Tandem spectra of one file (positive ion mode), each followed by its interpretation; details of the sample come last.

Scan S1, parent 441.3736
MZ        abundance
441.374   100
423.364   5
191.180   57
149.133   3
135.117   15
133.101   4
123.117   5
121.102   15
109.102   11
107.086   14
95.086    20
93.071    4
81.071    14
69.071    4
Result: Likely formula C30H48O2 ([M+H]+, ion C30H49O2+). Likely class: Prenol lipids. Confidence 0.75. Observed at 6.8 min.
Fragment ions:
  441.374 = precursor
  423.364 = C30H47O+
  191.180 = C14H23+
  149.133 = C11H17+
  135.117 = C10H15+
  123.117 = C9H15+
  121.102 = C9H13+
  109.102 = C8H13+
  107.086 = C8H11+
  95.086 = C7H11+
  93.071 = C7H9+
  81.071 = C6H9+
  69.071 = C5H9+
Ranked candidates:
  0.19 Soyaspongenol C, CC1(C)C=CC2(C)CCC3(C)C(=CCC4C5(C)CCC(O)C(C)(CO)C5CCC43C)C2C1 as [M+H]+
  0.08 soyasapogenol B, CC1(C)CC(O)C2(C)CCC3(C)C(=CCC4C5(C)CCC(O)C(C)(CO)C5CCC43C)C2C1 as [M+H-H2O]+
  0.03 CC1C(=O)CCC2C1(C)CCC1C2(C)CCC2(C)C3CC(C)(CO)CCC3(CO)CCC12C as [M+H-H2O]+
  0.70 something else

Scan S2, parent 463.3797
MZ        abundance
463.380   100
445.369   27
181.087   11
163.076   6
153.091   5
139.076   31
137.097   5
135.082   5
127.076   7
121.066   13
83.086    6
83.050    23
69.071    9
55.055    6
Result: Ion formula C29H51O4+; adduct and structure open. Confidence 0.98. Observed at 6.0 min.
Fragment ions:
  463.380 = precursor
  445.369 = C29H49O3+
  181.087 = C10H13O3+
  163.076 = C10H11O2+
  153.091 = C9H13O2+
  139.076 = C8H11O2+
  137.097 = C9H13O+
  135.082 = C9H11O+
  127.076 = C7H11O2+
  121.066 = C8H9O+
  83.086 = C6H11+
  83.050 = C5H7O+
  69.071 = C5H9+
  55.055 = C4H7+

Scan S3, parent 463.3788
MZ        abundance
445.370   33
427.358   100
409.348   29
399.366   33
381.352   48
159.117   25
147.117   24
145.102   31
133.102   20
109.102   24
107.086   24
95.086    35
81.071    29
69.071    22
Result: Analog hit: cholestan-6-oxo-3,5-diol (LMST01010126) | CC(C)CCCC(C)C1CCC2C3CC(=O)C4(O)CC(O)CCC4(C)C3CCC12C | [M+H]+ | delta +44.0262 | +C2H4O. (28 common, 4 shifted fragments) Likely C29H50O4, observed as [M+H]+. The link is tentative. Observed at 6.9 min.
Fragment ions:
  445.370 = C29H49O3+
  427.358 = C29H47O2+
  409.348 = C29H45O+
  399.366 = C28H47O+
  159.117 = C12H15+
  147.117 = C11H15+
  145.102 = C11H13+
  109.102 = C8H13+
  107.086 = C8H11+
  95.086 = C7H11+
  81.071 = C6H9+
  69.071 = C5H9+

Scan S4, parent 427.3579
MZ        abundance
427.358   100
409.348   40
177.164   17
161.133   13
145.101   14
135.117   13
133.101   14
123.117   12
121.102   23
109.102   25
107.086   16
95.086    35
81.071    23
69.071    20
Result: Ion formula C29H47O2+; adduct and structure open. Confidence 1.00. Observed at 6.6 min.
Fragment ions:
  427.358 = precursor
  409.348 = C29H45O+
  177.164 = C13H21+
  161.133 = C12H17+
  145.101 = C11H13+
  135.117 = C10H15+
  123.117 = C9H15+
  121.102 = C9H13+
  109.102 = C8H13+
  107.086 = C8H11+
  95.086 = C7H11+
  81.071 = C6H9+
  69.071 = C5H9+

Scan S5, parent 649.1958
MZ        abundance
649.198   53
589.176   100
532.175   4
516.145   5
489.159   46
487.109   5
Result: Not annotated. Observed at 6.2 min.

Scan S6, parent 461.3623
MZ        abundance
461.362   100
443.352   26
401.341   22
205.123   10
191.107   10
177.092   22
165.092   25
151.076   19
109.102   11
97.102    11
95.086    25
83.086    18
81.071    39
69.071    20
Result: Ion formula C29H49O4+; adduct and structure open. Confidence 0.91. Observed at 6.9 min.
Fragment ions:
  461.362 = precursor
  443.352 = C29H47O3+
  401.341 = C27H45O2+
  205.123 = C13H17O2+
  191.107 = C12H15O2+
  177.092 = C11H13O2+
  165.092 = C10H13O2+
  151.076 = C9H11O2+
  109.102 = C8H13+
  97.102 = C7H13+
  95.086 = C7H11+
  83.086 = C6H11+
  81.071 = C6H9+
  69.071 = C5H9+

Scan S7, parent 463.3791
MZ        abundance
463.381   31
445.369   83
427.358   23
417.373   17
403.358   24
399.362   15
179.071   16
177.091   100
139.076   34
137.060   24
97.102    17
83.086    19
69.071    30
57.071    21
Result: Ion formula C29H51O4+; adduct and structure open. Confidence 0.99. Observed at 6.6 min.
Fragment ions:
  463.381 = precursor
  445.369 = C29H49O3+
  427.358 = C29H47O2+
  417.373 = C28H49O2+
  403.358 = C27H47O2+
  399.362 = C28H47O+
  179.071 = C10H11O3+
  177.091 = C11H13O2+
  139.076 = C8H11O2+
  137.060 = C8H9O2+
  97.102 = C7H13+
  83.086 = C6H11+
  69.071 = C5H9+
  57.071 = C4H9+

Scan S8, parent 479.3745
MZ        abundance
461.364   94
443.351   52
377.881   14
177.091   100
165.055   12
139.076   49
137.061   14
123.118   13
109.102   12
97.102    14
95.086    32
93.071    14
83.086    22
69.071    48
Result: Ion formula C29H51O5+; adduct and structure open. Likely class: Prenol lipids. Confidence 0.98. Observed at 6.2 min.
Fragment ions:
  461.364 = C29H49O4+
  443.351 = C29H47O3+
  177.091 = C11H13O2+
  165.055 = C9H9O3+
  139.076 = C8H11O2+
  137.061 = C8H9O2+
  123.118 = C9H15+
  109.102 = C8H13+
  97.102 = C7H13+
  95.086 = C7H11+
  93.071 = C7H9+
  83.086 = C6H11+
  69.071 = C5H9+

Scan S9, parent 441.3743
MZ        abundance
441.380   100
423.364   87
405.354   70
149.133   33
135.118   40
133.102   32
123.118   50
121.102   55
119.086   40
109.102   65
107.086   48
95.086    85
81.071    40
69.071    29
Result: Tentative: 22-Hydoxy-2-hopen-1-one (C30H48O2, [M+H]+), CC(C)(O)C1CCC2(C)C1CCC1(C)C2CCC2C3(C)C(=O)C=CC(C)(C)C3CCC21C, or a close isomer. Observed at 6.5 min.
Fragment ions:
  423.364 = C30H47O+
  405.354 = C30H45+
  149.133 = C11H17+
  135.118 = C10H15+
  123.118 = C9H15+
  121.102 = C9H13+
  119.086 = C9H11+
  109.102 = C8H13+
  107.086 = C8H11+
  95.086 = C7H11+
  81.071 = C6H9+
  69.071 = C5H9+

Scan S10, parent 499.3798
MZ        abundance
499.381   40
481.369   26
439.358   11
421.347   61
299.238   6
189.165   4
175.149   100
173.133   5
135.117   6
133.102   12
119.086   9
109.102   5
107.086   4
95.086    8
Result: Ion formula C32H51O4+; adduct and structure open. Confidence 1.00. Observed at 6.7 min.
Fragment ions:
  499.381 = precursor
  481.369 = C32H49O3+
  439.358 = C30H47O2+
  421.347 = C30H45O+
  299.238 = C21H31O+
  189.165 = C14H21+
  175.149 = C13H19+
  173.133 = C13H17+
  135.117 = C10H15+
  119.086 = C9H11+
  109.102 = C8H13+
  107.086 = C8H11+
  95.086 = C7H11+

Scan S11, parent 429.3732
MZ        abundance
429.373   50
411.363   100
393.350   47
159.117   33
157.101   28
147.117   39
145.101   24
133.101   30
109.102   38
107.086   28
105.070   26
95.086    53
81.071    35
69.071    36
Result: Likely formula C29H48O2 ([M+H]+, ion C29H49O2+). Confidence 0.73. Observed at 6.5 min.
Fragment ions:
  429.373 = precursor
  411.363 = C29H47O+
  393.350 = C29H45+
  159.117 = C12H15+
  157.101 = C12H13+
  147.117 = C11H15+
  145.101 = C11H13+
  109.102 = C8H13+
  107.086 = C8H11+
  105.070 = C8H9+
  95.086 = C7H11+
  81.071 = C6H9+
  69.071 = C5H9+
Ranked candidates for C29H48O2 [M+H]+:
  0.07 6alpha-hydroxystigmast-4-en-3-one, CCC(CCC(C)C1CCC2C3CC(O)C4=CC(=O)CCC4(C)C3CCC12C)C(C)C
  0.07 CCC(CCC(C)C1CCC2C3C(=O)C=C4CC(O)CCC4(C)C3CCC12C)C(C)C
  0.86 something else

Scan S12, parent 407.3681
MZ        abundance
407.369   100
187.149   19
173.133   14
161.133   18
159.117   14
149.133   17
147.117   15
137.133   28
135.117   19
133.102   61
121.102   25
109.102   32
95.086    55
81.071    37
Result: Ion formula C30H47+; adduct and structure open. Confidence 0.97. Observed at 6.2 min.
Fragment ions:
  407.369 = precursor
  187.149 = C14H19+
  173.133 = C13H17+
  161.133 = C12H17+
  159.117 = C12H15+
  149.133 = C11H17+
  147.117 = C11H15+
  137.133 = C10H17+
  135.117 = C10H15+
  121.102 = C9H13+
  109.102 = C8H13+
  95.086 = C7H11+
  81.071 = C6H9+

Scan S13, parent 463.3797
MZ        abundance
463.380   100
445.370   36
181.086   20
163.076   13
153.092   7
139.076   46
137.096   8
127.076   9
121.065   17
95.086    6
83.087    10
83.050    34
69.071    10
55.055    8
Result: Ion formula C29H51O4+; adduct and structure open. Confidence 0.98. Observed at 5.9 min.
Fragment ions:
  463.380 = precursor
  445.370 = C29H49O3+
  181.086 = C10H13O3+
  163.076 = C10H11O2+
  153.092 = C9H13O2+
  139.076 = C8H11O2+
  137.096 = C9H13O+
  127.076 = C7H11O2+
  121.065 = C8H9O+
  95.086 = C7H11+
  83.087 = C6H11+
  83.050 = C5H7O+
  69.071 = C5H9+
  55.055 = C4H7+

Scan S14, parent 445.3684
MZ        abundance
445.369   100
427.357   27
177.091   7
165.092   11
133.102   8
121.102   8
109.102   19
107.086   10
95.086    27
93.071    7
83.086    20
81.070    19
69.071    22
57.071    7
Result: Ion formula C29H49O3+; adduct and structure open. Confidence 0.95. Observed at 6.6 min.
Fragment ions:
  445.369 = precursor
  427.357 = C29H47O2+
  177.091 = C11H13O2+
  165.092 = C10H13O2+
  121.102 = C9H13+
  109.102 = C8H13+
  107.086 = C8H11+
  95.086 = C7H11+
  93.071 = C7H9+
  83.086 = C6H11+
  81.070 = C6H9+
  69.071 = C5H9+
  57.071 = C4H9+

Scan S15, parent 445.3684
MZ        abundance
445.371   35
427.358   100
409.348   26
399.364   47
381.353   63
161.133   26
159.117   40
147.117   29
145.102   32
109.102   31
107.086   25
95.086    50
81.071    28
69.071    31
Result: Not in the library, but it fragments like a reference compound (CC(C)CCCC(C)C1CCC2C3CC4OC45CC(O)CCC5(C)C3CCC12C) offset by +42.0106 = +C2H2O. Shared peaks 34, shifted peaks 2. Ion C29H49O3+, neutral C29H48O3. The scaffold is a hypothesis. Observed at 6.9 min.
Fragment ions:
  445.371 = precursor
  427.358 = C29H47O2+
  409.348 = C29H45O+
  161.133 = C12H17+
  159.117 = C12H15+
  147.117 = C11H15+
  145.102 = C11H13+
  109.102 = C8H13+
  107.086 = C8H11+
  95.086 = C7H11+
  81.071 = C6H9+
  69.071 = C5H9+

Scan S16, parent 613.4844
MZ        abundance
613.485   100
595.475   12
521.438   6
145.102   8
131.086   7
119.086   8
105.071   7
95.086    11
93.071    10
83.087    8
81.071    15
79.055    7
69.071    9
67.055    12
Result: Ion formula C39H65O5+; adduct and structure open. Confidence 0.99. Observed at 6.6 min.
Fragment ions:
  613.485 = precursor
  595.475 = C39H63O4+
  521.438 = C36H57O2+
  145.102 = C11H13+
  131.086 = C10H11+
  119.086 = C9H11+
  105.071 = C8H9+
  95.086 = C7H11+
  93.071 = C7H9+
  83.087 = C6H11+
  81.071 = C6H9+
  79.055 = C6H7+
  69.071 = C5H9+
  67.055 = C5H7+

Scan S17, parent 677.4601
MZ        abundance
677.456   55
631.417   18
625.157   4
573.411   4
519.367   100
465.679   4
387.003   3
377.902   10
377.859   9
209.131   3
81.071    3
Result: Unassigned. Observed at 6.9 min.

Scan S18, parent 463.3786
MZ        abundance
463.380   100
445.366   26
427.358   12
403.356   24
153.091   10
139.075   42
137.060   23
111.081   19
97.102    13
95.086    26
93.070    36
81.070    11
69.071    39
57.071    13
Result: Ion formula C29H51O4+; adduct and structure open. Confidence 1.00. Observed at 6.9 min.
Fragment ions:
  463.380 = precursor
  445.366 = C29H49O3+
  427.358 = C29H47O2+
  403.356 = C27H47O2+
  153.091 = C9H13O2+
  139.075 = C8H11O2+
  137.060 = C8H9O2+
  111.081 = C7H11O+
  97.102 = C7H13+
  95.086 = C7H11+
  93.070 = C7H9+
  81.070 = C6H9+
  69.071 = C5H9+
  57.071 = C4H9+

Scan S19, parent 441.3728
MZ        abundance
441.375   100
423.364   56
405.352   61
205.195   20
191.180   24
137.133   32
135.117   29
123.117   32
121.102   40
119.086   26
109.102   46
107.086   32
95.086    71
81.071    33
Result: Likely formula C30H48O2 ([M+H]+, ion C30H49O2+). Likely class: Prenol lipids. Confidence 0.84. Observed at 6.4 min.
Fragment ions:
  441.375 = precursor
  423.364 = C30H47O+
  405.352 = C30H45+
  205.195 = C15H25+
  191.180 = C14H23+
  137.133 = C10H17+
  135.117 = C10H15+
  123.117 = C9H15+
  121.102 = C9H13+
  119.086 = C9H11+
  109.102 = C8H13+
  107.086 = C8H11+
  95.086 = C7H11+
  81.071 = C6H9+

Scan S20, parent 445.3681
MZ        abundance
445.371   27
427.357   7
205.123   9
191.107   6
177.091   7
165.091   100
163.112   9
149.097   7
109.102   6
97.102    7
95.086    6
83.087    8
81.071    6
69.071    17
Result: Ion formula C29H49O3+; adduct and structure open. Confidence 1.00. Observed at 6.2 min.
Fragment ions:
  445.371 = precursor
  427.357 = C29H47O2+
  205.123 = C13H17O2+
  191.107 = C12H15O2+
  177.091 = C11H13O2+
  165.091 = C10H13O2+
  163.112 = C11H15O+
  149.097 = C10H13O+
  109.102 = C8H13+
  97.102 = C7H13+
  95.086 = C7H11+
  83.087 = C6H11+
  81.071 = C6H9+
  69.071 = C5H9+

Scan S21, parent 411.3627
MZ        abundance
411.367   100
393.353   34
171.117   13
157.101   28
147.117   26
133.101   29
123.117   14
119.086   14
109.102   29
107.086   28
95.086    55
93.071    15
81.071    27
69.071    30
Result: Ion formula C29H47O+; adduct and structure open. Confidence 1.00. Observed at 6.5 min.
Fragment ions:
  411.367 = precursor
  393.353 = C29H45+
  171.117 = C13H15+
  157.101 = C12H13+
  147.117 = C11H15+
  123.117 = C9H15+
  119.086 = C9H11+
  109.102 = C8H13+
  107.086 = C8H11+
  95.086 = C7H11+
  93.071 = C7H9+
  81.071 = C6H9+
  69.071 = C5H9+

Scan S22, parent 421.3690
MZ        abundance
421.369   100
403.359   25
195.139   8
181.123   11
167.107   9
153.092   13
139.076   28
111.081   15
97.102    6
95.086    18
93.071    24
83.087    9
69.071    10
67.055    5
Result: Ion formula C27H49O3+; adduct and structure open. Confidence 0.99. Observed at 6.2 min.
Fragment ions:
  421.369 = precursor
  403.359 = C27H47O2+
  195.139 = C12H19O2+
  181.123 = C11H17O2+
  167.107 = C10H15O2+
  153.092 = C9H13O2+
  139.076 = C8H11O2+
  111.081 = C7H11O+
  97.102 = C7H13+
  95.086 = C7H11+
  93.071 = C7H9+
  83.087 = C6H11+
  69.071 = C5H9+
  67.055 = C5H7+

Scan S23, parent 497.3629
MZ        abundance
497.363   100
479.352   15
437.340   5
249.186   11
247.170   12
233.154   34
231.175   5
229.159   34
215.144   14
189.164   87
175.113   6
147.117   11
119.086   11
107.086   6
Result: Ion formula C32H49O4+; adduct and structure open. Confidence 1.00. Observed at 6.4 min.
Fragment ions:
  497.363 = precursor
  479.352 = C32H47O3+
  249.186 = C16H25O2+
  247.170 = C16H23O2+
  233.154 = C15H21O2+
  231.175 = C16H23O+
  229.159 = C16H21O+
  215.144 = C15H19O+
  189.164 = C14H21+
  175.113 = C12H15O+
  147.117 = C11H15+
  119.086 = C9H11+
  107.086 = C8H11+

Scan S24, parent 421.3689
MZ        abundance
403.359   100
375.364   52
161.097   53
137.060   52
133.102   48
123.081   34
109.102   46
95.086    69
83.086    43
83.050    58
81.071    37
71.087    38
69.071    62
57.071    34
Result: Ion formula C27H49O3+; adduct and structure open. Confidence 0.99. Observed at 6.9 min.
Fragment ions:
  403.359 = C27H47O2+
  375.364 = C26H47O+
  161.097 = C11H13O+
  137.060 = C8H9O2+
  123.081 = C8H11O+
  109.102 = C8H13+
  95.086 = C7H11+
  83.086 = C6H11+
  83.050 = C5H7O+
  81.071 = C6H9+
  71.087 = C5H11+
  69.071 = C5H9+
  57.071 = C4H9+

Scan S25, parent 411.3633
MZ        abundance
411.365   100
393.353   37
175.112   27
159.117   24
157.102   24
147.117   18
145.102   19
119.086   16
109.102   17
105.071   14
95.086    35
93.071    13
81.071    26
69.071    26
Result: Ion formula C29H47O+; adduct and structure open. Confidence 1.00. Observed at 6.5 min.
Fragment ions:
  411.365 = precursor
  393.353 = C29H45+
  175.112 = C12H15O+
  159.117 = C12H15+
  157.102 = C12H13+
  147.117 = C11H15+
  145.102 = C11H13+
  119.086 = C9H11+
  109.102 = C8H13+
  105.071 = C8H9+
  95.086 = C7H11+
  93.071 = C7H9+
  81.071 = C6H9+
  69.071 = C5H9+

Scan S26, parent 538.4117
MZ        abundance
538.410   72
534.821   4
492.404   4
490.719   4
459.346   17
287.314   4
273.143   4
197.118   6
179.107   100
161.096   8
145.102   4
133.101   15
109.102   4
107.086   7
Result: Best formula C31H55NO6 as [M+H]+; not identified further. Observed at 6.1 min.
Fragment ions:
  538.410 = precursor
  492.404 = C30H54NO4+
  459.346 = C29H47O4+
  197.118 = C11H17O3+
  179.107 = C11H15O2+
  161.096 = C11H13O+
  145.102 = C11H13+
  107.086 = C8H11+

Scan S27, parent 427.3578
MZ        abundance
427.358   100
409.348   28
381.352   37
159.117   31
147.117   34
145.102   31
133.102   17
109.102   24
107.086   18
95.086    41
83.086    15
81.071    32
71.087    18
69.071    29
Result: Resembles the [M+H-H2O]+ spectrum of 22R-hydroxycholesterol (LMST01010086) (CC(C)CCC(O)C(C)C1CCC2C3CC=C4CC(O)CCC4(C)C3CCC12C, m/z 385.3465); the precursor differs by +C2H2O. 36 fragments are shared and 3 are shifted. Ion formula C29H47O2+. The formula is firmer than the structure. Observed at 6.9 min.
Fragment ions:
  427.358 = precursor
  409.348 = C29H45O+
  159.117 = C12H15+
  147.117 = C11H15+
  145.102 = C11H13+
  109.102 = C8H13+
  107.086 = C8H11+
  95.086 = C7H11+
  83.086 = C6H11+
  81.071 = C6H9+
  71.087 = C5H11+
  69.071 = C5H9+

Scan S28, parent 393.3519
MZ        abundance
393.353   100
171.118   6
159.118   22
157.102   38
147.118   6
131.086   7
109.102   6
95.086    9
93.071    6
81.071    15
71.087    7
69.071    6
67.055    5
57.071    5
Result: Ion formula C29H45+; adduct and structure open. Another ion of the same compound would help confirm this. Confidence 0.97. Observed at 6.5 min.
Fragment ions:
  393.353 = precursor
  171.118 = C13H15+
  159.118 = C12H15+
  157.102 = C12H13+
  147.118 = C11H15+
  131.086 = C10H11+
  109.102 = C8H13+
  95.086 = C7H11+
  93.071 = C7H9+
  81.071 = C6H9+
  71.087 = C5H11+
  69.071 = C5H9+
  67.055 = C5H7+
  57.071 = C4H9+

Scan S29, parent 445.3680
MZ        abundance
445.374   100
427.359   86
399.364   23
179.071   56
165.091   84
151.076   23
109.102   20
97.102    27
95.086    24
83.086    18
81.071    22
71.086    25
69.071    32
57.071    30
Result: Ion formula C29H49O3+; adduct and structure open. Likely class: Prenol lipids. Confidence 1.00. Observed at 7.0 min.
Fragment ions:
  445.374 = precursor
  427.359 = C29H47O2+
  399.364 = C28H47O+
  179.071 = C10H11O3+
  165.091 = C10H13O2+
  151.076 = C9H11O2+
  109.102 = C8H13+
  97.102 = C7H13+
  95.086 = C7H11+
  83.086 = C6H11+
  81.071 = C6H9+
  71.086 = C5H11+
  69.071 = C5H9+
  57.071 = C4H9+

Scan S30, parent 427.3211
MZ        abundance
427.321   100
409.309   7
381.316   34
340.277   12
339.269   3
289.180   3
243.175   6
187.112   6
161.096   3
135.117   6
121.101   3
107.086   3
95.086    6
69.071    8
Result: Ion formula C28H43O3+; adduct and structure open. Confidence 0.99. Observed at 5.9 min.
Fragment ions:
  427.321 = precursor
  409.309 = C28H41O2+
  381.316 = C27H41O+
  340.277 = C24H36O+•
  339.269 = C24H35O+
  289.180 = C18H25O3+
  243.175 = C17H23O+
  187.112 = C13H15O+
  161.096 = C11H13O+
  135.117 = C10H15+
  121.101 = C9H13+
  107.086 = C8H11+
  95.086 = C7H11+
  69.071 = C5H9+

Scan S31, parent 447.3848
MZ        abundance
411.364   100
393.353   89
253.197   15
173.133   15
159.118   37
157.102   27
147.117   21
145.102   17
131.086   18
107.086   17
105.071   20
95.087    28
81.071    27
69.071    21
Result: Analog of cholestan-6-oxo-3,5-diol (LMST01010126) (CC(C)CCCC(C)C1CCC2C3CC(=O)C4(O)CC(O)CCC4(C)C3CCC12C); mass difference +28.0313, +C2H4. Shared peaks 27, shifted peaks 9. Likely C29H50O3, observed as [M+H]+. The link is tentative. Observed at 6.5 min.
Fragment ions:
  411.364 = C29H47O+
  393.353 = C29H45+
  173.133 = C13H17+
  159.118 = C12H15+
  157.102 = C12H13+
  147.117 = C11H15+
  145.102 = C11H13+
  131.086 = C10H11+
  107.086 = C8H11+
  105.071 = C8H9+
  95.087 = C7H11+
  81.071 = C6H9+
  69.071 = C5H9+

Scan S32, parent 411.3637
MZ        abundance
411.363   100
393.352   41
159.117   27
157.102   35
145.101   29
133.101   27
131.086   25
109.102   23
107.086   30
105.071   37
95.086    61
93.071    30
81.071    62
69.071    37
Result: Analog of ergocalciferol (C=C1CCC(O)CC1=CC=C1CCCC2(C)C1CCC2C(C)C=CC(C)C(C)C); mass difference +14.0157, +CH2. 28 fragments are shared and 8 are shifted. Formula C29H46O, [M+H]+. Most simply one more CH2 (methylated form or homolog), position undetermined. The scaffold is a hypothesis. May be an in-source fragment of S31. Observed at 6.5 min.
Fragment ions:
  411.363 = precursor
  393.352 = C29H45+
  159.117 = C12H15+
  157.102 = C12H13+
  145.101 = C11H13+
  131.086 = C10H11+
  109.102 = C8H13+
  107.086 = C8H11+
  105.071 = C8H9+
  95.086 = C7H11+
  93.071 = C7H9+
  81.071 = C6H9+
  69.071 = C5H9+

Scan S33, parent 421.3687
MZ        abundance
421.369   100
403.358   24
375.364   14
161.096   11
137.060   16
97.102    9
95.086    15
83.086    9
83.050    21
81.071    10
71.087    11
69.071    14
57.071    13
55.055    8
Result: Ion formula probably C27H49O3+. Confidence 0.83. Observed at 6.9 min.
Fragment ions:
  421.369 = precursor
  403.358 = C27H47O2+
  375.364 = C26H47O+
  161.096 = C11H13O+
  137.060 = C8H9O2+
  97.102 = C7H13+
  95.086 = C7H11+
  83.086 = C6H11+
  83.050 = C5H7O+
  81.071 = C6H9+
  71.087 = C5H11+
  69.071 = C5H9+
  57.071 = C4H9+
  55.055 = C4H7+

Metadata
Organism or sample type: Plumbago aphylla
MS platform: Q Exactive
Study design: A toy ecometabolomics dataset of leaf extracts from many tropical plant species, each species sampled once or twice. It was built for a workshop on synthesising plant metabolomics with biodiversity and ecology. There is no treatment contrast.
Sample: material: leaves; method: Q Exactive, reverse phase C18, ESI positive; extract: ethyl acetate (100%)
Dataset: sdiv ecometabolomics toydataset
MassIVE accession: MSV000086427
